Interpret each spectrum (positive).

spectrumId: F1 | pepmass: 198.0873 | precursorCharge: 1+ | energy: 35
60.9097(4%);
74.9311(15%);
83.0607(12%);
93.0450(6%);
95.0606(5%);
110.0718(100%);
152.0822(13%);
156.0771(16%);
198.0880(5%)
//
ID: C8H11N3O3, seen as [M+H]+. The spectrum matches N-Acetylhistidine, CC(=O)NC(Cc1c[nH]cn1)C(=O)O (MSI level 2). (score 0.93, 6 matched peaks). RT = 5.0 min.
Fragment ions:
m/z 198.0880 C8H12N3O3+ precursor
m/z 156.0771 C6H10N3O2+ loss of C2H2O
m/z 152.0822 C7H10N3O+ loss of CH2O2
m/z 110.0718 C5H8N3+ histidine immonium
m/z 95.0606 C5H7N2+ loss of C3H5NO3
m/z 93.0450 C5H5N2+ loss of C3H7NO3
m/z 83.0607 C4H7N2+ (*Cc1c[nH]cn1)

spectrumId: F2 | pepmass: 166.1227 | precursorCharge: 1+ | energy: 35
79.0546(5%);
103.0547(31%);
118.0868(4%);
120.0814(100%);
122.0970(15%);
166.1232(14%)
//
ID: The ion is C10H16NO+. RT = 5.1 min.
Fragment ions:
m/z 166.1232 C10H16NO+ precursor
m/z 122.0970 C8H12N+ loss of C2H4O
m/z 120.0814 C8H10N+ loss of C2H6O
m/z 103.0547 C8H7+ loss of C2H9NO
m/z 79.0546 C6H7+ loss of C4H9NO

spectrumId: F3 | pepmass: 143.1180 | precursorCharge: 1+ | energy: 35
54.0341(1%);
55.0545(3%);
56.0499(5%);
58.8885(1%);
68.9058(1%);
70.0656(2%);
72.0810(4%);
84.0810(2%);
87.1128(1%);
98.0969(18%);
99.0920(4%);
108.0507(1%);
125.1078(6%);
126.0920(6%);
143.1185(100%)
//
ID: C7H15N2O+; most likely C7H14N2O as [M+H]+. No structure assigned. RT = 5.2 min.
Fragment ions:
m/z 143.1185 C7H15N2O+ precursor
m/z 126.0920 C7H12NO+ loss of NH3
m/z 125.1078 C7H13N2+ loss of H2O
m/z 99.0920 C5H11N2+ loss of C2H4O
m/z 98.0969 C6H12N+ loss of CH3NO
m/z 84.0810 C5H10N+ loss of C2H5NO
m/z 72.0810 C4H10N+ loss of C3H5NO
m/z 70.0656 C4H8N+ loss of C3H7NO
m/z 56.0499 C3H6N+ loss of C4H9NO
m/z 55.0545 C4H7+ loss of C3H8N2O
m/z 54.0341 C3H4N+ loss of C4H11NO

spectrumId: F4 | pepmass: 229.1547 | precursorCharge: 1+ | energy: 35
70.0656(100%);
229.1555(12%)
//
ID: The ion is C11H21N2O3+. RT = 5.2 min.
Fragment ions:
m/z 229.1555 C11H21N2O3+ precursor
m/z 70.0656 C4H8N+ loss of C7H13NO3
Structure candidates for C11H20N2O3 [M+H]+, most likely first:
Pro-ile, CCC(C)C(NC(=O)C1CCCN1)C(=O)O (0.19)
other (0.81)

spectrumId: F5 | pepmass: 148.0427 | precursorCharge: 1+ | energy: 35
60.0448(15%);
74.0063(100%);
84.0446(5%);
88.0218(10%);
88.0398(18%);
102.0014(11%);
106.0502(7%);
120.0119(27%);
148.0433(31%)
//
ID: The ion is C5H10NO2S+. Likely class: Carboxylic acids and derivatives. RT = 5.3 min.
Fragment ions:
m/z 148.0433 C5H10NO2S+ precursor
m/z 120.0119 C3H6NO2S+ loss of C2H4
m/z 102.0014 C3H4NOS+ loss of C2H6O
m/z 88.0398 C3H6NO2+ loss of C2H4S
m/z 88.0218 C3H6NS+ loss of C2H4O2
m/z 84.0446 C4H6NO+ loss of CH4OS
m/z 74.0063 C2H4NS+ loss of C3H6O2
m/z 60.0448 C2H6NO+ loss of C3H4OS

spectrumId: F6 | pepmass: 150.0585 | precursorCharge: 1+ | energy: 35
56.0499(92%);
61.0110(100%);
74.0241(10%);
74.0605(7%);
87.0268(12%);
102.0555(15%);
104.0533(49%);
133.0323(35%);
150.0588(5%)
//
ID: [M+H]+ of Methionine (C5H11NO2S); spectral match. CSCCC(N)C(=O)O. RT = 5.3 min.
Fragment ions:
m/z 150.0588 C5H12NO2S+ precursor
m/z 133.0323 C5H9O2S+ loss of NH3
m/z 104.0533 C4H10NS+ loss of CH2O2
m/z 102.0555 C4H8NO2+ loss of CH4S
m/z 87.0268 C4H7S+ loss of CH5NO2
m/z 74.0605 C3H8NO+ loss of C2H4OS
m/z 74.0241 C2H4NO2+ loss of C3H8S
m/z 61.0110 C2H5S+ loss of C3H7NO2
m/z 56.0499 C3H6N+ loss of C2H6O2S

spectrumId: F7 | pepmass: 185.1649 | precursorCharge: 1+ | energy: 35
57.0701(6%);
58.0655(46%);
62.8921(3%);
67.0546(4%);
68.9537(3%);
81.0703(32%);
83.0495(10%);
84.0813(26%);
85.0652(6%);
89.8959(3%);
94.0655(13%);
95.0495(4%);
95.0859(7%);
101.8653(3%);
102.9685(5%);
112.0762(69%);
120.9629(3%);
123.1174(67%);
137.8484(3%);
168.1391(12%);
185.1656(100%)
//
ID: The ion is C10H21N2O+. RT = 5.5 min.
Fragment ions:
m/z 185.1656 C10H21N2O+ precursor
m/z 168.1391 C10H18NO+ loss of NH3
m/z 123.1174 C9H15+ loss of CH6N2O
m/z 112.0762 C6H10NO+ loss of C4H11N
m/z 95.0859 C7H11+ loss of C3H10N2O
m/z 95.0495 C6H7O+ loss of C4H14N2
m/z 94.0655 C6H8N+ loss of C4H13NO
m/z 85.0652 C5H9O+ loss of C5H12N2
m/z 84.0813 C5H10N+ loss of C5H11NO
m/z 83.0495 C5H7O+ loss of C5H14N2
m/z 81.0703 C6H9+ loss of C4H12N2O
m/z 67.0546 C5H7+ loss of C5H14N2O
m/z 58.0655 C3H8N+ loss of C7H13NO
m/z 57.0701 C4H9+ loss of C6H12N2O

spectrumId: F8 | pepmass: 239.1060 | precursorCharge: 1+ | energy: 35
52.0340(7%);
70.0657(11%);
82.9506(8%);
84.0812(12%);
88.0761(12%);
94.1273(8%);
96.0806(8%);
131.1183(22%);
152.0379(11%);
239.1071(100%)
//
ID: C8H18N2O4S, seen as [M+H]+; assigned to 4-(2-Hydroxyethyl)-1-piperazineethanesulfonic acid, O=S(=O)(O)CCN1CCN(CCO)CC1. RT = 5.5 min.
Fragment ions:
m/z 239.1071 C8H19N2O4S+ precursor
m/z 152.0379 C4H10NO3S+ loss of C4H9NO
m/z 131.1183 C6H15N2O+ (*N1CCN(CCO)CC1)
m/z 96.0806 C6H10N+ loss of C2H9NO4S
m/z 88.0761 C4H10NO+ loss of C4H9NO3S
m/z 84.0812 C5H10N+ loss of C3H9NO4S
m/z 70.0657 C4H8N+ loss of C4H11NO4S
Structure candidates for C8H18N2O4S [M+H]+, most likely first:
4-(2-Hydroxyethyl)-1-piperazineethanesulfonic acid, O=S(=O)(O)CCN1CCN(CCO)CC1 (0.98)
other (0.02)

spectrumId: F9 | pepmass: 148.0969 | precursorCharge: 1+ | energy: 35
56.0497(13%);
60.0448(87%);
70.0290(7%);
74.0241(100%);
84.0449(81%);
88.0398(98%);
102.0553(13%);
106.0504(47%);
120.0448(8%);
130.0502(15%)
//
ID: The ion is C6H14NO3+. RT = 5.5 min.
Fragment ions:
m/z 106.0504 C3H8NO3+ loss of C3H6
m/z 102.0553 C4H8NO2+ loss of C2H6O
m/z 88.0398 C3H6NO2+ loss of C3H8O
m/z 84.0449 C4H6NO+ loss of C2H8O2
m/z 74.0241 C2H4NO2+ loss of C4H10O
m/z 70.0290 C3H4NO+ loss of C3H10O2
m/z 60.0448 C2H6NO+ loss of C4H8O2
m/z 56.0497 C3H6N+ loss of C3H8O3

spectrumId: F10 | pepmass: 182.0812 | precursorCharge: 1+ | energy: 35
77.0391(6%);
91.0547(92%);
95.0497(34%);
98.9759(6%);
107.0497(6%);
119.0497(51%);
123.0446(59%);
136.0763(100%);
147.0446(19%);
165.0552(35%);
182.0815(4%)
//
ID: Tyrosine, C9H11NO3, [M+H]+, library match (level 2). SMILES NC(Cc1ccc(O)cc1)C(=O)O. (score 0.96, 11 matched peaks). RT = 5.5 min.
Fragment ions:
m/z 182.0815 C9H12NO3+ precursor
m/z 165.0552 C9H9O3+ loss of NH3
m/z 147.0446 C9H7O2+ loss of H2O + NH3
m/z 136.0763 C8H10NO+ loss of CH2O2
m/z 123.0446 C7H7O2+ loss of C2H5NO
m/z 119.0497 C8H7O+ loss of CH5NO2
m/z 107.0497 C7H7O+ loss of C2H5NO2
m/z 95.0497 C6H7O+ loss of C3H5NO2
m/z 91.0547 C7H7+ loss of C2H5NO3

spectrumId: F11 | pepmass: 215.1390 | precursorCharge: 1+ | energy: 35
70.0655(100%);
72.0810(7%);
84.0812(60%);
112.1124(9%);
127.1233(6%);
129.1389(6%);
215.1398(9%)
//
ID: C10H19N2O3+; most likely C10H18N2O3 as [M+H]+. No structure assigned. RT = 5.5 min.
Fragment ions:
m/z 215.1398 C10H19N2O3+ precursor
m/z 129.1389 C7H17N2+ loss of C3H2O3
m/z 127.1233 C7H15N2+ loss of C3H4O3
m/z 112.1124 C7H14N+ loss of C3H5NO3
m/z 84.0812 C5H10N+ loss of C5H9NO3
m/z 72.0810 C4H10N+ loss of C6H9NO3
m/z 70.0655 C4H8N+ loss of C6H11NO3

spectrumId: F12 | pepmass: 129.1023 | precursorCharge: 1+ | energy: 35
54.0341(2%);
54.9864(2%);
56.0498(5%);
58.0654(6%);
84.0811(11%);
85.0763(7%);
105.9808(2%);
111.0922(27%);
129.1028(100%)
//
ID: C6H13N2O+; most likely C6H12N2O as [M+H]+. No structure assigned. RT = 5.5 min.
Fragment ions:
m/z 129.1028 C6H13N2O+ precursor
m/z 111.0922 C6H11N2+ loss of H2O
m/z 85.0763 C4H9N2+ loss of C2H4O
m/z 84.0811 C5H10N+ loss of CH3NO
m/z 58.0654 C3H8N+ loss of C3H5NO
m/z 56.0498 C3H6N+ loss of C3H7NO
m/z 54.0341 C3H4N+ loss of C3H9NO
Structure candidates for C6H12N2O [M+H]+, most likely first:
1-(1,4,5,6-tetrahydropyrimidin-2-yl)ethanol, CC(O)C1=NCCCN1 (0.11)
other (0.89)

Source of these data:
Organism: Vibrio cholerae
Mass spectrometer: Thermo Fusion Orbitrap
This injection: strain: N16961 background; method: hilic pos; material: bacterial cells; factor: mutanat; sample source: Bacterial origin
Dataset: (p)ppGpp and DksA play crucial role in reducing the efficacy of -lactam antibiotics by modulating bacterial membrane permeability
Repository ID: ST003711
